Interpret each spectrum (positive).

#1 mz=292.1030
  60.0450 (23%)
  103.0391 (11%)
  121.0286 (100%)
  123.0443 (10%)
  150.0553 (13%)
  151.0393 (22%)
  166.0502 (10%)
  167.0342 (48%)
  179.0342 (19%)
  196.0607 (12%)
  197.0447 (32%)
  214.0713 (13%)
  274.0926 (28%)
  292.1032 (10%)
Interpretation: Composition C11H18NO8+; not identified further. Likely class: Organooxygen compounds. (p = 1.00). Elutes at 19 s.
Assigned peaks: 292.1032 C11H18NO8+ (precursor); 274.0926 C11H16NO7+; 214.0713 C9H12NO5+; 197.0447 C9H9O5+; 196.0607 C9H10NO4+; 179.0342 C9H7O4+; 167.0342 C8H7O4+; 166.0502 C8H8NO3+; 151.0393 C8H7O3+; 150.0553 C8H8NO2+; 123.0443 C7H7O2+; 121.0286 C7H5O2+; 103.0391 C4H7O3+; 60.0450 C2H6NO+

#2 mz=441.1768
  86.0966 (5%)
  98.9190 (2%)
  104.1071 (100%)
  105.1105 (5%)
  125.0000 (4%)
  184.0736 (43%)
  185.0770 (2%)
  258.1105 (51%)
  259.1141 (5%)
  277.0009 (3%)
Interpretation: Unknown. Elutes at 20 s.

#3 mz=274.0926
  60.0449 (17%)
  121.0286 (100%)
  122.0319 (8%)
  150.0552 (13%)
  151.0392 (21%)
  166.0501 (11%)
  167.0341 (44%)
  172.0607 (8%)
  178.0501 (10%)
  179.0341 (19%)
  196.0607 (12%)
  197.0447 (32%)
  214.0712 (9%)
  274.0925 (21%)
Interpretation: Composition C11H16NO7+; not identified further. Likely class: Organooxygen compounds. (p = 1.00). Elutes at 20 s.
Assigned peaks: 274.0925 C11H16NO7+ (precursor); 214.0712 C9H12NO5+; 197.0447 C9H9O5+; 196.0607 C9H10NO4+; 179.0341 C9H7O4+; 178.0501 C9H8NO3+; 172.0607 C7H10NO4+; 167.0341 C8H7O4+; 166.0501 C8H8NO3+; 151.0392 C8H7O3+; 150.0552 C8H8NO2+; 121.0286 C7H5O2+; 60.0449 C2H6NO+

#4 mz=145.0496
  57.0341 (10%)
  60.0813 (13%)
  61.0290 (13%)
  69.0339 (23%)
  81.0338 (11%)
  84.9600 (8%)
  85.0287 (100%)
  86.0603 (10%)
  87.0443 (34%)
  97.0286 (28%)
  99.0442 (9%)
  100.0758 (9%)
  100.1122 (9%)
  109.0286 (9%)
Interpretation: Composition C6H9O4+; not identified further. (p = 1.00). Elutes at 20 s.
Assigned peaks: 109.0286 C6H5O2+; 99.0442 C5H7O2+; 97.0286 C5H5O2+; 87.0443 C4H7O2+; 85.0287 C4H5O2+; 81.0338 C5H5O+; 69.0339 C4H5O+; 61.0290 C2H5O2+; 57.0341 C3H5O+

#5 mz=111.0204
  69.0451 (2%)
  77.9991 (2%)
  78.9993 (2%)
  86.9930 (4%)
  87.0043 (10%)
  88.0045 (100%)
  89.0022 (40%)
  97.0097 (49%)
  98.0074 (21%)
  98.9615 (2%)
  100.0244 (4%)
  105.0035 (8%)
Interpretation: Unknown. Elutes at 236 s.

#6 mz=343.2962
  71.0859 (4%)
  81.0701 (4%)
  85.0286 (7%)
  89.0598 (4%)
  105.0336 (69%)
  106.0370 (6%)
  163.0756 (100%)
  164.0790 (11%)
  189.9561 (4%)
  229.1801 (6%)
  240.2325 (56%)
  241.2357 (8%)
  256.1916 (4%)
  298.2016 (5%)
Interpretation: Composition C19H39N2O3+; not identified further. (p = 0.99). Elutes at 244 s.
Assigned peaks: 256.1916 C14H26NO3+; 240.2325 C15H30NO+; 229.1801 C13H25O3+; 163.0756 C10H11O2+; 105.0336 C7H5O+; 85.0286 C4H5O2+; 71.0859 C5H11+

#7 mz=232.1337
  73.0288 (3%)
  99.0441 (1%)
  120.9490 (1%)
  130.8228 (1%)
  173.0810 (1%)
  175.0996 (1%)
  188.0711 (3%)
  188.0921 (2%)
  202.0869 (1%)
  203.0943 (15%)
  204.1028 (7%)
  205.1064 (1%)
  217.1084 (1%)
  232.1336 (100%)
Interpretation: C14H17NO2, [M+H]+: 7-Diethylamino-4-methylcoumarin or an isomer (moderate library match). CCN(CC)c1ccc2c(C)cc(=O)oc2c1. Compound class: Phenylpropanoids and polyketides > Coumarins and derivatives. Elutes at 268 s.
Assigned peaks: 232.1336 C14H18NO2+ (precursor); 204.1028 C12H14NO2+; 203.0943 C12H13NO2+•; 202.0869 C12H12NO2+; 188.0711 C11H10NO2+

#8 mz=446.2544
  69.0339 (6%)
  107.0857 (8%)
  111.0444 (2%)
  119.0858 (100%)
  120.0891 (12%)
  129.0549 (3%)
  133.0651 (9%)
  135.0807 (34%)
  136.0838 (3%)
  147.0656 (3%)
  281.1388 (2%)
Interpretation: Composition C25H36NO6+; not identified further. (p = 1.00). Elutes at 269 s.
Assigned peaks: 135.0807 C9H11O+; 133.0651 C9H9O+; 119.0858 C9H11+; 107.0857 C8H11+; 69.0339 C4H5O+

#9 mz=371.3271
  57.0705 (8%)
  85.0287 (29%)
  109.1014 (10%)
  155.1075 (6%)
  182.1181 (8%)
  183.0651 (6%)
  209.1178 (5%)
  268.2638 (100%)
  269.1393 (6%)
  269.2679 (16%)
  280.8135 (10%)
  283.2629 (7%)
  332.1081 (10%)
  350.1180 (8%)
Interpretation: Composition C21H43N2O3+; not identified further. (p = 0.98). Elutes at 272 s.
Assigned peaks: 283.2629 C18H35O2+; 268.2638 C17H34NO+; 182.1181 C10H16NO2+; 155.1075 C9H15O2+; 109.1014 C8H13+; 85.0287 C4H5O2+; 57.0705 C4H9+

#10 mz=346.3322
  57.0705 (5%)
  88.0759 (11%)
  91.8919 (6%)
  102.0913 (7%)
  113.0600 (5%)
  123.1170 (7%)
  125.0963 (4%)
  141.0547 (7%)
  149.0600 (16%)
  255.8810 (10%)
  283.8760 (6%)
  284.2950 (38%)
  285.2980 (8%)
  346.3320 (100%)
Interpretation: Composition C20H44NO3+; not identified further. (p = 1.00). Elutes at 273 s.
Possible structures for C20H43NO3 [M+H]+ (probability): 2-[2-(2-hydroxyethoxy)ethyl-tetradecylamino]ethanol, CCCCCCCCCCCCCCN(CCO)CCOCCO (0.34); not listed (0.66)
Assigned peaks: 346.3320 C20H44NO3+ (precursor); 284.2950 C18H38NO+; 125.0963 C8H13O+; 123.1170 C9H15+; 113.0600 C6H9O2+; 102.0913 C5H12NO+; 88.0759 C4H10NO+; 57.0705 C4H9+

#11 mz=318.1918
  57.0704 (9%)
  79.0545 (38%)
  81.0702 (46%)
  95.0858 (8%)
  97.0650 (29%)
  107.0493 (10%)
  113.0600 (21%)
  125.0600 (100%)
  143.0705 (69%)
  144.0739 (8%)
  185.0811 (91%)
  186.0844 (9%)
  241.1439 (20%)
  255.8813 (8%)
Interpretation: C15H28NO6+; most likely C15H24O6 as [M+NH4]+. No structure assigned. (p = 0.96). Elutes at 279 s.
Assigned peaks: 241.1439 C13H21O4+; 185.0811 C9H13O4+; 143.0705 C7H11O3+; 125.0600 C7H9O2+; 113.0600 C6H9O2+; 107.0493 C7H7O+; 97.0650 C6H9O+; 95.0858 C7H11+; 81.0702 C6H9+; 79.0545 C6H7+; 57.0704 C4H9+

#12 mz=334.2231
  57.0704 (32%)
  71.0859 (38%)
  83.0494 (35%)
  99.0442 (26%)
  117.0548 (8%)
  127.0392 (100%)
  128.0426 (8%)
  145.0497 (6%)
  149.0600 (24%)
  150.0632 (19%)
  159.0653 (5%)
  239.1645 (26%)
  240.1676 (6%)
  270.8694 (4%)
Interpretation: C16H32NO6+; most likely C16H28O6 as [M+NH4]+. No structure assigned. (p = 0.98). Elutes at 281 s.
Assigned peaks: 239.1645 C14H23O3+; 159.0653 C7H11O4+; 149.0600 C9H9O2+; 145.0497 C6H9O4+; 127.0392 C6H7O3+; 117.0548 C5H9O3+; 99.0442 C5H7O2+; 83.0494 C5H7O+; 71.0859 C5H11+; 57.0704 C4H9+

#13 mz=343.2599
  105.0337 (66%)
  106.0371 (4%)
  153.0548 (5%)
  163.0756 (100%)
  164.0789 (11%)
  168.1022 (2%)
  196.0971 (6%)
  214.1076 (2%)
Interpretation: C18H35N2O4+; most likely C18H31NO4 as [M+NH4]+. No structure assigned. (p = 0.86). Elutes at 293 s.
Assigned peaks: 163.0756 C10H11O2+; 153.0548 C8H9O3+; 105.0337 C7H5O+

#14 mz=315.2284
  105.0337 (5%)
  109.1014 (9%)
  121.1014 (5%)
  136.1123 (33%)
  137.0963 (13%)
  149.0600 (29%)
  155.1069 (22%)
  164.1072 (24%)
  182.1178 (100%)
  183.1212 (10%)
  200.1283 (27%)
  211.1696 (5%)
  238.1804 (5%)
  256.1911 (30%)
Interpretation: Composition C16H31N2O4+; not identified further. (p = 1.00). Elutes at 294 s.
Assigned peaks: 256.1911 C14H26NO3+; 238.1804 C14H24NO2+; 211.1696 C13H23O2+; 200.1283 C10H18NO3+; 182.1178 C10H16NO2+; 164.1072 C10H14NO+; 155.1069 C9H15O2+; 149.0600 C9H9O2+; 137.0963 C9H13O+; 136.1123 C9H14N+; 121.1014 C9H13+; 109.1014 C8H13+; 105.0337 C7H5O+

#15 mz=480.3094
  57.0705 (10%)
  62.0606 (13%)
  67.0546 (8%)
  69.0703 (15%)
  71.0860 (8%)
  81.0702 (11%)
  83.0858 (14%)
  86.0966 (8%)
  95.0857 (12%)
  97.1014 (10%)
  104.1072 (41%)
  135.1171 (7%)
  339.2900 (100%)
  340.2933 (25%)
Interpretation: Composition C23H47NO7P+; not identified further. (p = 1.00). Elutes at 305 s.
Assigned peaks: 339.2900 C21H39O3+; 135.1171 C10H15+; 104.1072 C5H14NO+; 97.1014 C7H13+; 95.0857 C7H11+; 86.0966 C5H12N+; 83.0858 C6H11+; 81.0702 C6H9+; 71.0860 C5H11+; 69.0703 C5H9+; 67.0546 C5H7+; 62.0606 C2H8NO+; 57.0705 C4H9+

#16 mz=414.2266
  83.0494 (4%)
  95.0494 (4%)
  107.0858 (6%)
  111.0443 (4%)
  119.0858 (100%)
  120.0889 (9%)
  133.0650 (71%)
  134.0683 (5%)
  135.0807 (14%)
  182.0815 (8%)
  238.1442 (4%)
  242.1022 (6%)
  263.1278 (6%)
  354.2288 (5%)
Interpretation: Composition C24H32NO5+; not identified further. (p = 0.98). Elutes at 305 s.
Assigned peaks: 263.1278 C15H19O4+; 242.1022 C11H16NO5+; 182.0815 C9H12NO3+; 135.0807 C9H11O+; 133.0650 C9H9O+; 119.0858 C9H11+; 111.0443 C6H7O2+; 107.0858 C8H11+; 95.0494 C6H7O+; 83.0494 C5H7O+

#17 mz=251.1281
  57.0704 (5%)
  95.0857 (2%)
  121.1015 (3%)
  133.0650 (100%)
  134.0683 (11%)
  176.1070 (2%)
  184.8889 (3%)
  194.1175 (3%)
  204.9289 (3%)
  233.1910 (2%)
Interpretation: C14H19O4+; most likely C14H18O4 as [M+H]+. No structure assigned. (p = 0.92). Elutes at 306 s.
Assigned peaks: 133.0650 C9H9O+; 57.0704 C4H9+

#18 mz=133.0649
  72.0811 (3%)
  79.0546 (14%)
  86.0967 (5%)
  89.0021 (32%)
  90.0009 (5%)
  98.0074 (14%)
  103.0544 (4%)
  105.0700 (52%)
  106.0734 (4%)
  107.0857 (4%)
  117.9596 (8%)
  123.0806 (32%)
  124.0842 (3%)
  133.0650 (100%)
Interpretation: Composition C9H9O+; not identified further. Likely class: Benzene and substituted derivatives. (p = 1.00). Elutes at 315 s.
Assigned peaks: 133.0650 C9H9O+ (precursor); 105.0700 C8H9+; 103.0544 C8H7+; 79.0546 C6H7+

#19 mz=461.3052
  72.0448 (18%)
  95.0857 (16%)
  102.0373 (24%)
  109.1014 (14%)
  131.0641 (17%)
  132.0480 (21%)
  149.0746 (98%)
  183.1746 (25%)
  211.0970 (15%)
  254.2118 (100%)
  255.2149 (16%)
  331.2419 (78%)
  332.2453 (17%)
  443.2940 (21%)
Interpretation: C23H45N2O5S+; most likely C23H44N2O5S as [M+H]+. No structure assigned. (p = 0.98). Elutes at 320 s.
Possible structures for C23H44N2O5S [M+H]+ (probability): CCCCCCCCCCCC(=O)N(CCC(=O)NCCS)C(=O)C(O)C(C)(C)CO (0.24); CCCCCCCCCCCC(=O)SCCNC(=O)CCNC(=O)C(O)C(C)(C)CO (in silico) (0.07); not listed (0.69)
Assigned peaks: 443.2940 C23H43N2O4S+; 331.2419 C17H35N2O2S+; 254.2118 C15H28NO2+; 211.0970 C11H15O4+; 183.1746 C12H23O+; 149.0746 C5H13N2OS+; 132.0480 C5H10NOS+; 131.0641 C5H11N2S+; 109.1014 C8H13+; 102.0373 C4H8NS+; 95.0857 C7H11+; 72.0448 C3H6NO+

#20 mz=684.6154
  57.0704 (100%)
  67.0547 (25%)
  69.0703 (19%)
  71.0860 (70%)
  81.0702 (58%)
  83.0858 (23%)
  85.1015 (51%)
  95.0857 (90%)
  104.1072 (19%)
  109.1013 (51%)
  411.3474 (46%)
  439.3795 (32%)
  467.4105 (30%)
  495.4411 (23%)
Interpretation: Composition C41H82NO6+; not identified further. (p = 1.00). Elutes at 323 s.
Assigned peaks: 495.4411 C31H59O4+; 467.4105 C29H55O4+; 439.3795 C27H51O4+; 411.3474 C25H47O4+; 109.1013 C8H13+; 95.0857 C7H11+; 85.1015 C6H13+; 83.0858 C6H11+; 81.0702 C6H9+; 71.0860 C5H11+; 69.0703 C5H9+; 67.0547 C5H7+; 57.0704 C4H9+

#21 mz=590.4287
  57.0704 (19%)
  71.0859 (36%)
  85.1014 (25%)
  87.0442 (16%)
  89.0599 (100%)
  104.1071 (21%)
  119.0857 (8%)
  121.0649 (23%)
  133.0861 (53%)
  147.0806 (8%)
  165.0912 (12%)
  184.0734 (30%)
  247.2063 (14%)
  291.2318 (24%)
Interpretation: Composition C31H60NO9+; not identified further. (p = 0.90). Elutes at 334 s.
Assigned peaks: 291.2318 C19H31O2+; 247.2063 C17H27O+; 184.0734 C9H12O4+•; 165.0912 C10H13O2+; 147.0806 C10H11O+; 121.0649 C8H9O+; 119.0857 C9H11+; 87.0442 C4H7O2+; 85.1014 C6H13+; 71.0859 C5H11+; 57.0704 C4H9+

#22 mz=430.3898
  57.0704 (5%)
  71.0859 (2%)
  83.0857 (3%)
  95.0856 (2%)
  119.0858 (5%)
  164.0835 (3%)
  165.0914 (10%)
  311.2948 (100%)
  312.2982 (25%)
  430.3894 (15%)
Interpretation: Composition C25H52NO4+; not identified further. (p = 0.99). Elutes at 337 s.
Assigned peaks: 430.3894 C25H52NO4+ (precursor); 311.2948 C20H39O2+; 165.0914 C10H13O2+; 119.0858 C9H11+; 57.0704 C4H9+

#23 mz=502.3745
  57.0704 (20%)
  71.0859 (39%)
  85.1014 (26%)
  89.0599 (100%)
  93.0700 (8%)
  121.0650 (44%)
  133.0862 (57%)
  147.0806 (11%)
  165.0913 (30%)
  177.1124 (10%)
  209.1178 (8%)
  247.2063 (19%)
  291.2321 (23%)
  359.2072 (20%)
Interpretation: Composition C27H52NO7+; not identified further. Likely class: Benzene and substituted derivatives. (p = 1.00). Elutes at 338 s.
Assigned peaks: 359.2072 C18H31O7+; 247.2063 C17H27O+; 209.1178 C12H17O3+; 165.0913 C10H13O2+; 147.0806 C10H11O+; 121.0650 C8H9O+; 93.0700 C7H9+; 85.1014 C6H13+; 71.0859 C5H11+; 57.0704 C4H9+

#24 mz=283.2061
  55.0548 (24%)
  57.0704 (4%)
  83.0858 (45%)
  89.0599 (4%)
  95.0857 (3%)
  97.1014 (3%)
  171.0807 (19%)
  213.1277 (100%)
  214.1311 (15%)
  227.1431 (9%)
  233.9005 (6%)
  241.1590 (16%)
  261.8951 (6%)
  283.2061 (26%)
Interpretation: Composition C20H27O+; not identified further. (p = 1.00). Elutes at 363 s.
Possible structures for C20H26O [M+H]+ (probability): CC(C)=CCCc1c(C)ccc2cc(C(C)C)c(O)cc12 (0.08); 5,5,9-trimethyl-3-propan-2-yl-7,8-dihydro-6H-anthracen-2-ol, Cc1c2c(cc3cc(C(C)C)c(O)cc13)C(C)(C)CCC2 (0.07); not listed (0.85)
Assigned peaks: 283.2061 C20H27O+ (precursor); 241.1590 C17H21O+; 227.1431 C16H19O+; 213.1277 C15H17O+; 171.0807 C12H11O+; 83.0858 C6H11+; 55.0548 C4H7+

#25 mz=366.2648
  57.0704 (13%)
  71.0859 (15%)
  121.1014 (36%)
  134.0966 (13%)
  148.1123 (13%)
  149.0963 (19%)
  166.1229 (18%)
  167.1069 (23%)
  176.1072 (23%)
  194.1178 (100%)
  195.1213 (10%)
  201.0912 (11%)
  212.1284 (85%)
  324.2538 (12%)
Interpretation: Composition C21H36NO4+; not identified further. (p = 0.97). Elutes at 366 s.
Assigned peaks: 324.2538 C19H34NO3+; 212.1284 C11H18NO3+; 201.0912 C13H13O2+; 194.1178 C11H16NO2+; 176.1072 C11H14NO+; 167.1069 C10H15O2+; 166.1229 C10H16NO+; 149.0963 C10H13O+; 148.1123 C10H14N+; 134.0966 C9H12N+; 121.1014 C9H13+; 71.0859 C5H11+; 57.0704 C4H9+

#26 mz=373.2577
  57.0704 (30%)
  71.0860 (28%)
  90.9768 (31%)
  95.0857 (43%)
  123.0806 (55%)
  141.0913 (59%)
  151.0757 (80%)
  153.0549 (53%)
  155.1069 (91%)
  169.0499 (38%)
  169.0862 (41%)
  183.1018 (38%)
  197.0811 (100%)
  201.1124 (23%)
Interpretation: C20H37O6+; most likely C20H36O6 as [M+H]+. No structure assigned. (p = 0.97). Elutes at 368 s.
Assigned peaks: 201.1124 C10H17O4+; 197.0811 C10H13O4+; 183.1018 C10H15O3+; 169.0862 C9H13O3+; 169.0499 C8H9O4+; 155.1069 C9H15O2+; 153.0549 C8H9O3+; 151.0757 C9H11O2+; 141.0913 C8H13O2+; 123.0806 C8H11O+; 95.0857 C7H11+; 71.0860 C5H11+; 57.0704 C4H9+

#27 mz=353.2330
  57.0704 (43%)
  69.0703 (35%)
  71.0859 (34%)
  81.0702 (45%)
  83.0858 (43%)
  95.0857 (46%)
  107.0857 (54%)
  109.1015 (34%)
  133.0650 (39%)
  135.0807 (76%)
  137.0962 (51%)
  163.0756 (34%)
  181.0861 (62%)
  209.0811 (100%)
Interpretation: Composition C20H33O5+; not identified further. (p = 0.99). Elutes at 375 s.
Assigned peaks: 209.0811 C11H13O4+; 181.0861 C10H13O3+; 163.0756 C10H11O2+; 137.0962 C9H13O+; 135.0807 C9H11O+; 133.0650 C9H9O+; 109.1015 C8H13+; 107.0857 C8H11+; 95.0857 C7H11+; 83.0858 C6H11+; 81.0702 C6H9+; 71.0859 C5H11+; 69.0703 C5H9+; 57.0704 C4H9+

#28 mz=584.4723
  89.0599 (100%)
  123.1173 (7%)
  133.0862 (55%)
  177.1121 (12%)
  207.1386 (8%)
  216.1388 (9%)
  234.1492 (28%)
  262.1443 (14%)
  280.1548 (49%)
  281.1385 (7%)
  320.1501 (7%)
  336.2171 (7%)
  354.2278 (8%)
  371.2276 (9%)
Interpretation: Composition C30H66NO9+; not identified further. (p = 0.93). Elutes at 380 s.
Assigned peaks: 371.2276 C16H35O9+; 234.1492 C14H20NO2+; 216.1388 C14H18NO+; 207.1386 C13H19O2+; 177.1121 C8H17O4+; 133.0862 C6H13O3+; 123.1173 C9H15+; 89.0599 C4H9O2+

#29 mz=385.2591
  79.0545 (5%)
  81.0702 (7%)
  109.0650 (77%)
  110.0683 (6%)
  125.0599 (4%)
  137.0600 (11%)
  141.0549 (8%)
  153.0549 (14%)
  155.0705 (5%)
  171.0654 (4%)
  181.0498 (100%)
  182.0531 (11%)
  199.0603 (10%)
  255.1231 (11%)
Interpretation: C21H37O6+; most likely C21H36O6 as [M+H]+. No structure assigned. (p = 0.97). Elutes at 382 s.
Possible structures for C21H36O6 [M+H]+ (probability): tributyl cyclohexane-1,2,3-tricarboxylate, CCCCOC(=O)C1CCCC(C(=O)OCCCC)C1C(=O)OCCCC (0.22); tributyl cyclohexane-1,2,4-tricarboxylate, CCCCOC(=O)C1CCC(C(=O)OCCCC)C(C(=O)OCCCC)C1 (0.15); tris(2-methylpropyl) cyclohexane-1,2,3-tricarboxylate, CC(C)COC(=O)C1CCCC(C(=O)OCC(C)C)C1C(=O)OCC(C)C (0.09); tributyl cyclohexane-1,3,5-tricarboxylate, CCCCOC(=O)C1CC(C(=O)OCCCC)CC(C(=O)OCCCC)C1 (0.06); tris(2-methylpropyl) cyclohexane-1,2,4-tricarboxylate, CC(C)COC(=O)C1CCC(C(=O)OCC(C)C)C(C(=O)OCC(C)C)C1 (0.06); not listed (0.42)
Assigned peaks: 255.1231 C13H19O5+; 199.0603 C9H11O5+; 181.0498 C9H9O4+; 171.0654 C8H11O4+; 155.0705 C8H11O3+; 153.0549 C8H9O3+; 141.0549 C7H9O3+; 137.0600 C8H9O2+; 109.0650 C7H9O+; 81.0702 C6H9+; 79.0545 C6H7+

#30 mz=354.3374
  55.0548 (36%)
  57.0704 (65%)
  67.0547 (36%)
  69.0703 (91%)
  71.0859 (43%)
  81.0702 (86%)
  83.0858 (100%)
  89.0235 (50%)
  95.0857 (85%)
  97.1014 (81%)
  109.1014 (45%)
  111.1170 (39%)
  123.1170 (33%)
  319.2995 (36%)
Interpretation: Composition C22H44NO2+; not identified further. (p = 1.00). Elutes at 389 s.
Assigned peaks: 319.2995 C22H39O+; 123.1170 C9H15+; 111.1170 C8H15+; 109.1014 C8H13+; 97.1014 C7H13+; 95.0857 C7H11+; 83.0858 C6H11+; 81.0702 C6H9+; 71.0859 C5H11+; 69.0703 C5H9+; 67.0547 C5H7+; 57.0704 C4H9+; 55.0548 C4H7+

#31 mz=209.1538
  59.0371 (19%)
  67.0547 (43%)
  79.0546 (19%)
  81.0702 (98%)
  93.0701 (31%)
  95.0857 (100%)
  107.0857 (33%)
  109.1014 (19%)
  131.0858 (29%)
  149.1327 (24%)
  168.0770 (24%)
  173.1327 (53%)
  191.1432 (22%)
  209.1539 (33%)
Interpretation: Composition C13H21O2+; not identified further. (p = 1.00). Elutes at 401 s.
Assigned peaks: 209.1539 C13H21O2+ (precursor); 191.1432 C13H19O+; 173.1327 C13H17+; 149.1327 C11H17+; 131.0858 C10H11+; 109.1014 C8H13+; 107.0857 C8H11+; 95.0857 C7H11+; 93.0701 C7H9+; 81.0702 C6H9+; 79.0546 C6H7+; 67.0547 C5H7+

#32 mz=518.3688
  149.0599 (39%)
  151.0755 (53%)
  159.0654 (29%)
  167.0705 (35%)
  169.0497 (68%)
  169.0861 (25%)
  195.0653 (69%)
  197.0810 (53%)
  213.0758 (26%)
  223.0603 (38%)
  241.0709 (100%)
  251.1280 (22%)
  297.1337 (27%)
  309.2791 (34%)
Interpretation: C27H52NO8+; most likely C27H48O8 as [M+NH4]+. No structure assigned. (p = 0.93). Elutes at 406 s.
Assigned peaks: 309.2791 C20H37O2+; 251.1280 C14H19O4+; 241.0709 C11H13O6+; 223.0603 C11H11O5+; 213.0758 C10H13O5+; 197.0810 C10H13O4+; 195.0653 C10H11O4+; 169.0861 C9H13O3+; 169.0497 C8H9O4+; 167.0705 C9H11O3+; 159.0654 C7H11O4+; 151.0755 C9H11O2+; 149.0599 C9H9O2+

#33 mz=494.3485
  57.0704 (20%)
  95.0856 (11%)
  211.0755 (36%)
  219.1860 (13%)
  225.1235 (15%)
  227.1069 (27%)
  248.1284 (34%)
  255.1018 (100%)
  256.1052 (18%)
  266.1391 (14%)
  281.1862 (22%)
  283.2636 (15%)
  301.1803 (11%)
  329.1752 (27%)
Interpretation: Composition C28H48NO6+; not identified further. (p = 0.92). Elutes at 406 s.
Assigned peaks: 283.2636 C18H35O2+; 266.1391 C14H20NO4+; 255.1018 C16H15O3+; 248.1284 C14H18NO3+; 227.1069 C15H15O2+; 211.0755 C14H11O2+; 95.0856 C7H11+; 57.0704 C4H9+

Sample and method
Source: Mus musculus
Acquired on: Q Exactive
Study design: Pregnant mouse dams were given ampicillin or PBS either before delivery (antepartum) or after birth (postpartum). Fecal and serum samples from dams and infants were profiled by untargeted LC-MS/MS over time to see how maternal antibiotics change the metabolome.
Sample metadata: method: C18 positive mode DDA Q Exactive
Title: Maternal Infant Mouse Antibiotics
MassIVE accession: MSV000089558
